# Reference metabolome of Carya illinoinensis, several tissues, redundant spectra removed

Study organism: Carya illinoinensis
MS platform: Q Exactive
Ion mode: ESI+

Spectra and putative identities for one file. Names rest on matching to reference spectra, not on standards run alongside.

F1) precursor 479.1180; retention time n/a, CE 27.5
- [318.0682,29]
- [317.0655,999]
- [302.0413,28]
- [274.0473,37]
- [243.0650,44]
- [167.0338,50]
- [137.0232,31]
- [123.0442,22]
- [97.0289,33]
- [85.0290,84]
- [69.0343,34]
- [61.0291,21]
C22H22O12, seen as [M+H]+. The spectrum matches Rhamnetin 3-galactoside, COc1cc(O)c2c(=O)c(OC3OC(CO)C(O)C(O)C3O)c(-c3ccc(O)c(O)c3)oc2c1 (MSI level 2). A positional isomer or stereoisomer could give the same spectrum.
Peak assignments: 61.0291: C2H5O2+; 69.0343: C4H5O+; 85.0290: C4H5O2+; 97.0289: C5H5O2+; 123.0442: C7H7O2+; 137.0232: C7H5O3+; 167.0338: C8H7O4+; 243.0650: C14H11O4+; 317.0655: C16H13O7+

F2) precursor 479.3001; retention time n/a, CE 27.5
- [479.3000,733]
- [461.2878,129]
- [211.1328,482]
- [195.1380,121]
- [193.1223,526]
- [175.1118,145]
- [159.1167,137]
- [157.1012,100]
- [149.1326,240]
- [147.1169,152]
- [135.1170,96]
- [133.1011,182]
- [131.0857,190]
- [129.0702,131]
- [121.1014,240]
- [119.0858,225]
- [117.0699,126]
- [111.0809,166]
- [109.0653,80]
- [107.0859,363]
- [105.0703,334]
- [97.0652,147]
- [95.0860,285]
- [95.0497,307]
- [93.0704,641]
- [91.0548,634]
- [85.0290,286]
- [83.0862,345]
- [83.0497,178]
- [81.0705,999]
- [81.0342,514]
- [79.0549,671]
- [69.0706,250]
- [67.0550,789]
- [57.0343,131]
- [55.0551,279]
Ion formula C27H43O7+; adduct and structure open.
Peak assignments: 55.0551: C4H7+; 57.0343: C3H5O+; 67.0550: C5H7+; 69.0706: C5H9+; 79.0549: C6H7+; 81.0342: C5H5O+; 81.0705: C6H9+; 83.0497: C5H7O+; 83.0862: C6H11+; 85.0290: C4H5O2+; 91.0548: C7H7+; 93.0704: C7H9+; 95.0497: C6H7O+; 95.0860: C7H11+; 97.0652: C6H9O+; 105.0703: C8H9+; 107.0859: C8H11+; 109.0653: C7H9O+; 111.0809: C7H11O+; 117.0699: C9H9+; 119.0858: C9H11+; 121.1014: C9H13+; 129.0702: C10H9+; 131.0857: C10H11+; 133.1011: C10H13+; 135.1170: C10H15+; 147.1169: C11H15+; 149.1326: C11H17+; 157.1012: C12H13+; 159.1167: C12H15+; 175.1118: C12H15O+; 193.1223: C12H17O2+; 195.1380: C12H19O2+; 211.1328: C12H19O3+; 479.3000: precursor

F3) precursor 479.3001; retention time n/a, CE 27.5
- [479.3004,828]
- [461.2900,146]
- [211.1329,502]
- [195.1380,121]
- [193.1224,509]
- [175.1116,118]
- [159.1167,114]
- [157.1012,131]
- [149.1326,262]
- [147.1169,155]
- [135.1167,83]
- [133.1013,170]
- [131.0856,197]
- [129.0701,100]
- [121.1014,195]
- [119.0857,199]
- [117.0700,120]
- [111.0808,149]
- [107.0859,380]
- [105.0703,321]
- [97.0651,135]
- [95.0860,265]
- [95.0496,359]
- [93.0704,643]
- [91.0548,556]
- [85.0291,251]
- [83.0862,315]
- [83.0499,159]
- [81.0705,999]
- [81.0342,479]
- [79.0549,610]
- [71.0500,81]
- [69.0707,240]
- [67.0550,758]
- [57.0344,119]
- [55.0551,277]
Ion formula C27H43O7+; adduct and structure open.
Peak assignments: 55.0551: C4H7+; 57.0344: C3H5O+; 67.0550: C5H7+; 69.0707: C5H9+; 71.0500: C4H7O+; 79.0549: C6H7+; 81.0342: C5H5O+; 81.0705: C6H9+; 83.0499: C5H7O+; 83.0862: C6H11+; 85.0291: C4H5O2+; 91.0548: C7H7+; 93.0704: C7H9+; 95.0496: C6H7O+; 95.0860: C7H11+; 97.0651: C6H9O+; 105.0703: C8H9+; 107.0859: C8H11+; 111.0808: C7H11O+; 117.0700: C9H9+; 119.0857: C9H11+; 121.1014: C9H13+; 129.0701: C10H9+; 131.0856: C10H11+; 133.1013: C10H13+; 135.1167: C10H15+; 147.1169: C11H15+; 149.1326: C11H17+; 157.1012: C12H13+; 159.1167: C12H15+; 175.1116: C12H15O+; 193.1224: C12H17O2+; 195.1380: C12H19O2+; 211.1329: C12H19O3+; 461.2900: C27H41O6+ (loss of H2O); 479.3004: precursor

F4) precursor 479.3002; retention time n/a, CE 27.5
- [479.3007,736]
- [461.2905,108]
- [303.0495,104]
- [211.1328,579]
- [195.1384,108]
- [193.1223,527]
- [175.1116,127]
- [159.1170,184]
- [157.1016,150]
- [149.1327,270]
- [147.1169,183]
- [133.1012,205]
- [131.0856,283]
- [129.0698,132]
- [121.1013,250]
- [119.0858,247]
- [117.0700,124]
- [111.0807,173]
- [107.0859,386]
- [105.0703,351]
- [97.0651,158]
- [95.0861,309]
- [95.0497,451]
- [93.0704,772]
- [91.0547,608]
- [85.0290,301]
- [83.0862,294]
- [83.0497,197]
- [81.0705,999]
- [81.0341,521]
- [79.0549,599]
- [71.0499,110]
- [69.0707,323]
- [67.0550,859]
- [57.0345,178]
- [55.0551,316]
Ion formula C27H43O7+; adduct and structure open.
Peak assignments: 55.0551: C4H7+; 57.0345: C3H5O+; 67.0550: C5H7+; 69.0707: C5H9+; 71.0499: C4H7O+; 79.0549: C6H7+; 81.0341: C5H5O+; 81.0705: C6H9+; 83.0497: C5H7O+; 83.0862: C6H11+; 85.0290: C4H5O2+; 91.0547: C7H7+; 93.0704: C7H9+; 95.0497: C6H7O+; 95.0861: C7H11+; 97.0651: C6H9O+; 105.0703: C8H9+; 107.0859: C8H11+; 111.0807: C7H11O+; 117.0700: C9H9+; 119.0858: C9H11+; 121.1013: C9H13+; 129.0698: C10H9+; 131.0856: C10H11+; 133.1012: C10H13+; 147.1169: C11H15+; 149.1327: C11H17+; 157.1016: C12H13+; 159.1170: C12H15+; 175.1116: C12H15O+; 193.1223: C12H17O2+; 195.1384: C12H19O2+; 211.1328: C12H19O3+; 461.2905: C27H41O6+ (loss of H2O); 479.3007: precursor

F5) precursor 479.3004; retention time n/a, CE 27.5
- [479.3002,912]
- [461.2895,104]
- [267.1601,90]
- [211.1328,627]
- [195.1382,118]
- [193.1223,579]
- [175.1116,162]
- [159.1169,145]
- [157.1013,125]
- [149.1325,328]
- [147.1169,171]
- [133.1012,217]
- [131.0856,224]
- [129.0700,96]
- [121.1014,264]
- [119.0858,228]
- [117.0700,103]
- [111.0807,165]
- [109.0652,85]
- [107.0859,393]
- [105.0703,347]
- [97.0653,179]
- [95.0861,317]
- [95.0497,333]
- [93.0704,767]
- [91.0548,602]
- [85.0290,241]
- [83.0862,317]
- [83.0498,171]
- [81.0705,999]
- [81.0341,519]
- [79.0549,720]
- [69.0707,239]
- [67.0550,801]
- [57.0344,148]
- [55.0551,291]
Ion formula C27H43O7+; adduct and structure open.
Peak assignments: 55.0551: C4H7+; 57.0344: C3H5O+; 67.0550: C5H7+; 69.0707: C5H9+; 79.0549: C6H7+; 81.0341: C5H5O+; 81.0705: C6H9+; 83.0498: C5H7O+; 83.0862: C6H11+; 85.0290: C4H5O2+; 91.0548: C7H7+; 93.0704: C7H9+; 95.0497: C6H7O+; 95.0861: C7H11+; 97.0653: C6H9O+; 105.0703: C8H9+; 107.0859: C8H11+; 109.0652: C7H9O+; 111.0807: C7H11O+; 117.0700: C9H9+; 119.0858: C9H11+; 121.1014: C9H13+; 129.0700: C10H9+; 131.0856: C10H11+; 133.1012: C10H13+; 147.1169: C11H15+; 149.1325: C11H17+; 157.1013: C12H13+; 159.1169: C12H15+; 175.1116: C12H15O+; 193.1223: C12H17O2+; 195.1382: C12H19O2+; 211.1328: C12H19O3+; 267.1601: C15H23O4+; 461.2895: C27H41O6+ (loss of H2O); 479.3002: precursor

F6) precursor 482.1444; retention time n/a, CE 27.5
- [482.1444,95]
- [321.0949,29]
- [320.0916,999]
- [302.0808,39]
No annotation.

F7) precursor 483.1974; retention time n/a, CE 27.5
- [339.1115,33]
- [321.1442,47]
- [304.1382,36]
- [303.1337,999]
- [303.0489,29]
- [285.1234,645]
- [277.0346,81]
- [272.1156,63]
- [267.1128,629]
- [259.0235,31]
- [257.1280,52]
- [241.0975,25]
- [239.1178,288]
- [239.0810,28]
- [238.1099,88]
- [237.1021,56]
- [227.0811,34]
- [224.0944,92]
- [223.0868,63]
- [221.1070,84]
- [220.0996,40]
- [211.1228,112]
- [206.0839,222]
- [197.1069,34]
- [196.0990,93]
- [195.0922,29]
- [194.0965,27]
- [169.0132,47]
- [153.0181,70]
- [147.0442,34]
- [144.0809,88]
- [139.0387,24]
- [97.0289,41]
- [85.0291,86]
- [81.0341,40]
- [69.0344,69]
Likely formula C22H30N2O10 ([M+H]+, ion C22H31N2O10+).
Peak assignments: 69.0344: C4H5O+; 81.0341: C5H5O+; 85.0291: C4H5O2+; 97.0289: C5H5O2+; 144.0809: C10H10N+; 153.0181: C7H5O4+; 169.0132: C7H5O5+; 206.0839: C14H10N2+•; 211.1228: C14H15N2+; 221.1070: C15H13N2+; 223.0868: C14H11N2O+; 237.1021: C15H13N2O+; 239.1178: C15H15N2O+; 257.1280: C15H17N2O2+; 277.0346: C13H9O7+; 285.1234: C16H17N2O3+; 303.1337: C16H19N2O4+; 321.1442: C16H21N2O5+

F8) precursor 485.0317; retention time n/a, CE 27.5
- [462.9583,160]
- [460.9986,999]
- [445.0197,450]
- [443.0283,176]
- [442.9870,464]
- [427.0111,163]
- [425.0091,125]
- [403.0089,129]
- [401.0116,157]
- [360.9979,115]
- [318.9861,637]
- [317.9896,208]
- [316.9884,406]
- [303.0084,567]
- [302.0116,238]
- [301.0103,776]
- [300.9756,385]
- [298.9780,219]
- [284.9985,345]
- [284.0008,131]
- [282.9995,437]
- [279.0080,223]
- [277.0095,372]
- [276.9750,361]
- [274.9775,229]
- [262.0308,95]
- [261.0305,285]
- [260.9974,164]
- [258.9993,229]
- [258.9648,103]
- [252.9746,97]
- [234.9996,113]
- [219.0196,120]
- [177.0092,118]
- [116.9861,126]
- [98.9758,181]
No confident match or formula.

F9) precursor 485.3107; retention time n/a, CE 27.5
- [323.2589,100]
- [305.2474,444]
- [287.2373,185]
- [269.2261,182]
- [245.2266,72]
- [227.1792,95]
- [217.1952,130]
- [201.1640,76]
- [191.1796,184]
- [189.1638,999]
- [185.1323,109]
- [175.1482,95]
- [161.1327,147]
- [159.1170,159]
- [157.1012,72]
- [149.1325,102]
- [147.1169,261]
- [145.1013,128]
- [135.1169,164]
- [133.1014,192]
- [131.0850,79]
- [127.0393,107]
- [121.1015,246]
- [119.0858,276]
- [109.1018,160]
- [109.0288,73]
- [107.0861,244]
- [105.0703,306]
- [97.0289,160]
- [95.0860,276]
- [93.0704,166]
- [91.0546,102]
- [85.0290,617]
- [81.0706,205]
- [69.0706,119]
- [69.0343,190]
Likely formula C26H44O8 ([M+H]+, ion C26H45O8+).
Peak assignments: 69.0343: C4H5O+; 69.0706: C5H9+; 81.0706: C6H9+; 85.0290: C4H5O2+; 91.0546: C7H7+; 93.0704: C7H9+; 95.0860: C7H11+; 97.0289: C5H5O2+; 105.0703: C8H9+; 107.0861: C8H11+; 109.0288: C6H5O2+; 109.1018: C8H13+; 119.0858: C9H11+; 121.1015: C9H13+; 127.0393: C6H7O3+; 131.0850: C10H11+; 133.1014: C10H13+; 135.1169: C10H15+; 145.1013: C11H13+; 147.1169: C11H15+; 149.1325: C11H17+; 157.1012: C12H13+; 159.1170: C12H15+; 161.1327: C12H17+; 175.1482: C13H19+; 185.1323: C14H17+; 189.1638: C14H21+; 191.1796: C14H23+; 201.1640: C15H21+; 217.1952: C16H25+; 227.1792: C17H23+; 245.2266: C18H29+; 287.2373: C20H31O+; 305.2474: C20H33O2+; 323.2589: C20H35O3+

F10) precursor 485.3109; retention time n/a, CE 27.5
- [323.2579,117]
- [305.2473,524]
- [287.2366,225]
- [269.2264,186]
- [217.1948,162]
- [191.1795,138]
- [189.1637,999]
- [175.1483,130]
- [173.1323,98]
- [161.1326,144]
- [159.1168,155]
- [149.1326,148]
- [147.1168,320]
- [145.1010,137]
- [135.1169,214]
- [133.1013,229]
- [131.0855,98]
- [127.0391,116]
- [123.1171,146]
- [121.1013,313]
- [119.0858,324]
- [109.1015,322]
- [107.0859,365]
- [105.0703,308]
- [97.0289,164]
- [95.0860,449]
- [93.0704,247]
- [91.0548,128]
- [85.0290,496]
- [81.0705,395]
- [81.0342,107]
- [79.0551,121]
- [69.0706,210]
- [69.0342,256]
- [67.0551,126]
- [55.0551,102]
Likely formula C26H44O8 ([M+H]+, ion C26H45O8+).
Peak assignments: 55.0551: C4H7+; 67.0551: C5H7+; 69.0342: C4H5O+; 69.0706: C5H9+; 79.0551: C6H7+; 81.0342: C5H5O+; 81.0705: C6H9+; 85.0290: C4H5O2+; 91.0548: C7H7+; 93.0704: C7H9+; 95.0860: C7H11+; 97.0289: C5H5O2+; 105.0703: C8H9+; 107.0859: C8H11+; 109.1015: C8H13+; 119.0858: C9H11+; 121.1013: C9H13+; 123.1171: C9H15+; 127.0391: C6H7O3+; 131.0855: C10H11+; 133.1013: C10H13+; 135.1169: C10H15+; 145.1010: C11H13+; 147.1168: C11H15+; 149.1326: C11H17+; 159.1168: C12H15+; 161.1326: C12H17+; 173.1323: C13H17+; 175.1483: C13H19+; 189.1637: C14H21+; 191.1795: C14H23+; 217.1948: C16H25+; 287.2366: C20H31O+; 305.2473: C20H33O2+; 323.2579: C20H35O3+

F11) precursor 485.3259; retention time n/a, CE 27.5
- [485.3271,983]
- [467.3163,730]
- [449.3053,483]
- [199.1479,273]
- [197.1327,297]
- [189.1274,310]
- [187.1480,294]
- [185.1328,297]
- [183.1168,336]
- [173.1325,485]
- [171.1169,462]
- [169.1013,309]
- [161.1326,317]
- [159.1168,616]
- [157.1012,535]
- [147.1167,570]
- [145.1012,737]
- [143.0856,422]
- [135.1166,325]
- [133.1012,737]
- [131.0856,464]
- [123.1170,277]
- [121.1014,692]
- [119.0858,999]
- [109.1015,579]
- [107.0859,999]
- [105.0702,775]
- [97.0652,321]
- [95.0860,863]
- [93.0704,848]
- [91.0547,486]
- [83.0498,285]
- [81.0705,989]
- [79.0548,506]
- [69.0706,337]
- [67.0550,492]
Ion formula C30H45O5+; adduct and structure open.
Peak assignments: 67.0550: C5H7+; 69.0706: C5H9+; 79.0548: C6H7+; 81.0705: C6H9+; 83.0498: C5H7O+; 91.0547: C7H7+; 93.0704: C7H9+; 95.0860: C7H11+; 97.0652: C6H9O+; 105.0702: C8H9+; 107.0859: C8H11+; 109.1015: C8H13+; 119.0858: C9H11+; 121.1014: C9H13+; 123.1170: C9H15+; 131.0856: C10H11+; 133.1012: C10H13+; 135.1166: C10H15+; 143.0856: C11H11+; 145.1012: C11H13+; 147.1167: C11H15+; 157.1012: C12H13+; 159.1168: C12H15+; 161.1326: C12H17+; 169.1013: C13H13+; 171.1169: C13H15+; 173.1325: C13H17+; 183.1168: C14H15+; 185.1328: C14H17+; 187.1480: C14H19+; 189.1274: C13H17O+; 197.1327: C15H17+; 199.1479: C15H19+; 449.3053: C30H41O3+ (loss of 2 H2O); 467.3163: C30H43O4+ (loss of H2O); 485.3271: precursor

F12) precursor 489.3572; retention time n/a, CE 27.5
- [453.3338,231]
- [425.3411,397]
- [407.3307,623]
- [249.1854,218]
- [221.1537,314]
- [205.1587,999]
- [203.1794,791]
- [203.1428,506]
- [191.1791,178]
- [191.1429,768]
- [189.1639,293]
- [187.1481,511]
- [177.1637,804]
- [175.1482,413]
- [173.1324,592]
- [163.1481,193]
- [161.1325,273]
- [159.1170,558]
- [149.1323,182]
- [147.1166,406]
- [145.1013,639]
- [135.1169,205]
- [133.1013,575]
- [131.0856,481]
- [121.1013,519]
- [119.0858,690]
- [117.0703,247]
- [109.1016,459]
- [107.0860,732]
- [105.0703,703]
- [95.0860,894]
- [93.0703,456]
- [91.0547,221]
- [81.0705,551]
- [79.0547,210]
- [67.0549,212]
Ion formula C30H49O5+; adduct and structure open. Class: Prenol lipids.
Peak assignments: 67.0549: C5H7+; 79.0547: C6H7+; 81.0705: C6H9+; 91.0547: C7H7+; 93.0703: C7H9+; 95.0860: C7H11+; 105.0703: C8H9+; 107.0860: C8H11+; 109.1016: C8H13+; 117.0703: C9H9+; 119.0858: C9H11+; 121.1013: C9H13+; 131.0856: C10H11+; 133.1013: C10H13+; 135.1169: C10H15+; 145.1013: C11H13+; 147.1166: C11H15+; 149.1323: C11H17+; 159.1170: C12H15+; 161.1325: C12H17+; 163.1481: C12H19+; 173.1324: C13H17+; 175.1482: C13H19+; 177.1637: C13H21+; 187.1481: C14H19+; 189.1639: C14H21+; 191.1429: C13H19O+; 191.1791: C14H23+; 203.1428: C14H19O+; 203.1794: C15H23+; 205.1587: C14H21O+; 221.1537: C14H21O2+; 249.1854: C16H25O2+; 407.3307: C29H43O+ (loss of CH6O4); 425.3411: C29H45O2+ (loss of CH2O2 + H2O)

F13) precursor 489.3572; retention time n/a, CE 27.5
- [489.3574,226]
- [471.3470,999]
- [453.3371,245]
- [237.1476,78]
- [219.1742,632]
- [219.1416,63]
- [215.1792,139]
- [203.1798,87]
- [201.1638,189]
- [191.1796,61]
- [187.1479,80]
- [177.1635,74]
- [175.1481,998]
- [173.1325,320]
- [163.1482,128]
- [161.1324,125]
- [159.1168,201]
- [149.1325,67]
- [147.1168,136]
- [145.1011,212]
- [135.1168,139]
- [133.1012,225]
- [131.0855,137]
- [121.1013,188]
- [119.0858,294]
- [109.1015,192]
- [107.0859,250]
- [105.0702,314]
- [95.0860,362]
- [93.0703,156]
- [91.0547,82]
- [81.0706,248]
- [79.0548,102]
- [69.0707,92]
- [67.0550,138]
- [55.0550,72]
Ion formula C30H49O5+; adduct and structure open.
Peak assignments: 55.0550: C4H7+; 67.0550: C5H7+; 69.0707: C5H9+; 79.0548: C6H7+; 81.0706: C6H9+; 91.0547: C7H7+; 93.0703: C7H9+; 95.0860: C7H11+; 105.0702: C8H9+; 107.0859: C8H11+; 109.1015: C8H13+; 119.0858: C9H11+; 121.1013: C9H13+; 131.0855: C10H11+; 133.1012: C10H13+; 135.1168: C10H15+; 145.1011: C11H13+; 147.1168: C11H15+; 149.1325: C11H17+; 159.1168: C12H15+; 161.1324: C12H17+; 163.1482: C12H19+; 173.1325: C13H17+; 175.1481: C13H19+; 177.1635: C13H21+; 187.1479: C14H19+; 191.1796: C14H23+; 201.1638: C15H21+; 203.1798: C15H23+; 215.1792: C16H23+; 219.1742: C15H23O+; 453.3371: C30H45O3+ (loss of 2 H2O); 471.3470: C30H47O4+ (loss of H2O); 489.3574: precursor

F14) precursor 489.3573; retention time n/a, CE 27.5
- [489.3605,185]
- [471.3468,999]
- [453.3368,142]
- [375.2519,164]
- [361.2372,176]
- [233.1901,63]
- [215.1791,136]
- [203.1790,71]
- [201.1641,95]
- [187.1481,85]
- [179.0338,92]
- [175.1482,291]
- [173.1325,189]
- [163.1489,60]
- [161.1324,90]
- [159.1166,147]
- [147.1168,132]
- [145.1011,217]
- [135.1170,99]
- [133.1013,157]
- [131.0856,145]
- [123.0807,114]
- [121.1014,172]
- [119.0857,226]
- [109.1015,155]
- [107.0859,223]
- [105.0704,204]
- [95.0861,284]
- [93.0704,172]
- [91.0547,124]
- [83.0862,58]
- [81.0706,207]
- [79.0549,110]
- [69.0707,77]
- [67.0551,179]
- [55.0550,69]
Ion formula C30H49O5+; adduct and structure open.
Peak assignments: 55.0550: C4H7+; 67.0551: C5H7+; 69.0707: C5H9+; 79.0549: C6H7+; 81.0706: C6H9+; 83.0862: C6H11+; 91.0547: C7H7+; 93.0704: C7H9+; 95.0861: C7H11+; 105.0704: C8H9+; 107.0859: C8H11+; 109.1015: C8H13+; 119.0857: C9H11+; 121.1014: C9H13+; 123.0807: C8H11O+; 131.0856: C10H11+; 133.1013: C10H13+; 135.1170: C10H15+; 145.1011: C11H13+; 147.1168: C11H15+; 159.1166: C12H15+; 161.1324: C12H17+; 163.1489: C12H19+; 173.1325: C13H17+; 175.1482: C13H19+; 179.0338: C9H7O4+; 187.1481: C14H19+; 201.1641: C15H21+; 203.1790: C15H23+; 215.1791: C16H23+; 233.1901: C16H25O+; 361.2372: C22H33O4+; 453.3368: C30H45O3+ (loss of 2 H2O); 471.3468: C30H47O4+ (loss of H2O); 489.3605: precursor

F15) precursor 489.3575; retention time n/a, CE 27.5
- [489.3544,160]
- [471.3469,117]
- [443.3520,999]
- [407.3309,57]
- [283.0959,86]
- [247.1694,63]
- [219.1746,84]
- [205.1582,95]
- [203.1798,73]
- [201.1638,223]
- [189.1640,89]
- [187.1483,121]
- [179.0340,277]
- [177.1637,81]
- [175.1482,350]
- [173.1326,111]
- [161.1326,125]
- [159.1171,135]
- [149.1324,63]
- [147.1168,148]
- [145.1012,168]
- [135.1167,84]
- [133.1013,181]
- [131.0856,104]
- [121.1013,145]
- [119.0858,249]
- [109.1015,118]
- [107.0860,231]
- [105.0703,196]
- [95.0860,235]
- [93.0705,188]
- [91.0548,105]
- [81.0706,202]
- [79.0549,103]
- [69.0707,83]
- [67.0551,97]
Ion formula C30H49O5+; adduct and structure open. Class: Prenol lipids.
Peak assignments: 67.0551: C5H7+; 69.0707: C5H9+; 79.0549: C6H7+; 81.0706: C6H9+; 91.0548: C7H7+; 93.0705: C7H9+; 95.0860: C7H11+; 105.0703: C8H9+; 107.0860: C8H11+; 109.1015: C8H13+; 119.0858: C9H11+; 121.1013: C9H13+; 131.0856: C10H11+; 133.1013: C10H13+; 135.1167: C10H15+; 145.1012: C11H13+; 147.1168: C11H15+; 149.1324: C11H17+; 159.1171: C12H15+; 161.1326: C12H17+; 173.1326: C13H17+; 175.1482: C13H19+; 177.1637: C13H21+; 179.0340: C9H7O4+; 187.1483: C14H19+; 189.1640: C14H21+; 201.1638: C15H21+; 203.1798: C15H23+; 205.1582: C14H21O+; 219.1746: C15H23O+; 247.1694: C16H23O2+; 407.3309: C29H43O+ (loss of CH6O4); 443.3520: C29H47O3+ (loss of CH2O2); 471.3469: C30H47O4+ (loss of H2O); 489.3544: precursor

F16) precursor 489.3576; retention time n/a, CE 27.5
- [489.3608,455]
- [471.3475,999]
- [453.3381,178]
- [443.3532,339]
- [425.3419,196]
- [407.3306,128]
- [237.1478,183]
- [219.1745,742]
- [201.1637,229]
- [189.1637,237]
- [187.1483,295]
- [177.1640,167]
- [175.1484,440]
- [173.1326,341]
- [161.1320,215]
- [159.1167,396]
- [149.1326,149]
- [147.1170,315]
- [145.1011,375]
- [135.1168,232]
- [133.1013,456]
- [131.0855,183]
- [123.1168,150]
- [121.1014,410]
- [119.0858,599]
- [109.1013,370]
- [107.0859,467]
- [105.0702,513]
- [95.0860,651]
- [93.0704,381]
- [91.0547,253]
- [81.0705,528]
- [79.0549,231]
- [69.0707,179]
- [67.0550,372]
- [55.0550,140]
Ion formula C30H49O5+; adduct and structure open.
Peak assignments: 55.0550: C4H7+; 67.0550: C5H7+; 69.0707: C5H9+; 79.0549: C6H7+; 81.0705: C6H9+; 91.0547: C7H7+; 93.0704: C7H9+; 95.0860: C7H11+; 105.0702: C8H9+; 107.0859: C8H11+; 109.1013: C8H13+; 119.0858: C9H11+; 121.1014: C9H13+; 123.1168: C9H15+; 131.0855: C10H11+; 133.1013: C10H13+; 135.1168: C10H15+; 145.1011: C11H13+; 147.1170: C11H15+; 149.1326: C11H17+; 159.1167: C12H15+; 161.1320: C12H17+; 173.1326: C13H17+; 175.1484: C13H19+; 177.1640: C13H21+; 187.1483: C14H19+; 189.1637: C14H21+; 201.1637: C15H21+; 219.1745: C15H23O+; 237.1478: C14H21O3+; 407.3306: C29H43O+ (loss of CH6O4); 425.3419: C29H45O2+ (loss of CH2O2 + H2O); 443.3532: C29H47O3+ (loss of CH2O2); 453.3381: C30H45O3+ (loss of 2 H2O); 471.3475: C30H47O4+ (loss of H2O); 489.3608: precursor

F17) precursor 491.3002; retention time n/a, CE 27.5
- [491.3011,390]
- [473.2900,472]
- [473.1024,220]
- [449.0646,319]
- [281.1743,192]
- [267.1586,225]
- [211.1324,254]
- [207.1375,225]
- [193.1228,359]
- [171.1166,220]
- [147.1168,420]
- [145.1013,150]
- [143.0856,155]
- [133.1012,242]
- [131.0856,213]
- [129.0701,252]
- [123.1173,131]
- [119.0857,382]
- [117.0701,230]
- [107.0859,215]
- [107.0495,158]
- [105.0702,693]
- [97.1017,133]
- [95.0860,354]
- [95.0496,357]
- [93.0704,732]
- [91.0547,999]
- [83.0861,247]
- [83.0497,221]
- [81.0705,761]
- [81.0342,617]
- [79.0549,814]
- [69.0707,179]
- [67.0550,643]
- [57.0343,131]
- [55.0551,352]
Ion formula C28H43O7+; adduct and structure open.
Peak assignments: 55.0551: C4H7+; 57.0343: C3H5O+; 67.0550: C5H7+; 69.0707: C5H9+; 79.0549: C6H7+; 81.0342: C5H5O+; 81.0705: C6H9+; 83.0497: C5H7O+; 83.0861: C6H11+; 91.0547: C7H7+; 93.0704: C7H9+; 95.0496: C6H7O+; 95.0860: C7H11+; 97.1017: C7H13+; 105.0702: C8H9+; 107.0495: C7H7O+; 107.0859: C8H11+; 117.0701: C9H9+; 119.0857: C9H11+; 123.1173: C9H15+; 129.0701: C10H9+; 131.0856: C10H11+; 133.1012: C10H13+; 143.0856: C11H11+; 145.1013: C11H13+; 147.1168: C11H15+; 171.1166: C13H15+; 193.1228: C12H17O2+; 207.1375: C13H19O2+; 211.1324: C12H19O3+; 267.1586: C15H23O4+; 281.1743: C16H25O4+; 473.2900: C28H41O6+ (loss of H2O); 491.3011: precursor

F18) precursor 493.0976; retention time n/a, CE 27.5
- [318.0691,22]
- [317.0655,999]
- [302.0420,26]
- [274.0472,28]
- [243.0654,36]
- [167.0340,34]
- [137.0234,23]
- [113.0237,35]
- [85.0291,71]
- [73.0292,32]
Likely formula C22H20O13 ([M+H]+, ion C22H21O13+). Class: Flavonoids.
Peak assignments: 85.0291: C4H5O2+; 317.0655: C16H13O7+
